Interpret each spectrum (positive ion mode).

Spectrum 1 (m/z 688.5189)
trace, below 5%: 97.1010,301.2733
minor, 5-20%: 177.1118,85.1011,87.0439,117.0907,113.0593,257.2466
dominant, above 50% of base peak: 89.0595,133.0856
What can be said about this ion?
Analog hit: Polidocanol | CCCCCCCCCCCCOCCOCCOCCOCCOCCOCCOCCOCCOCCO | [M+NH4]+ | delta +88.0524 | +C4H8O2. (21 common, 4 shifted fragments) That gives C34H70O12 ([M+NH4]+). The formula is firmer than the structure. tR 343 s.
Peak formulas, by exact mass: m/z 85.1011 C6H13+ | m/z 87.0439 C4H7O2+ | m/z 89.0595 C4H9O2+ | m/z 97.1010 C7H13+ | m/z 117.0907 C6H13O2+ | m/z 133.0856 C6H13O3+ | m/z 177.1118 C8H17O4+ | m/z 257.2466 C16H33O2+ | m/z 301.2733 C18H37O3+

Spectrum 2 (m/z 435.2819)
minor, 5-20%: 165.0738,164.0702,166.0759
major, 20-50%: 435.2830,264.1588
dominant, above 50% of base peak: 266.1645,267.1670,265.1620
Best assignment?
No annotation. tR 343 s.

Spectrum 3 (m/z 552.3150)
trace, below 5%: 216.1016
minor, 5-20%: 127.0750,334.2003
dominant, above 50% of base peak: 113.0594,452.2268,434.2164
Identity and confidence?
Ion formula C29H46NO9+; adduct and structure open. Confidence 0.95. tR 343 s.
Peak formulas, by exact mass: m/z 113.0594 C6H9O2+ | m/z 127.0750 C7H11O2+ | m/z 216.1016 C13H14NO2+ | m/z 334.2003 C19H28NO4+ | m/z 434.2164 C23H32NO7+ loss of C6H14O2 | m/z 452.2268 C23H34NO8+ loss of C6H12O

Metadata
Species: Homo sapiens
Acquired on: Q Exactive
Preparation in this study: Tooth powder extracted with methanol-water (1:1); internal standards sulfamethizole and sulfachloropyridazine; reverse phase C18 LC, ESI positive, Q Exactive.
Run details: extract: methanol-water (1:1); clinical group: no disease reported; material: tooth powder; method: C18 reverse phase, ESI positive, Q Exactive
Study: phase2 1000 teeth
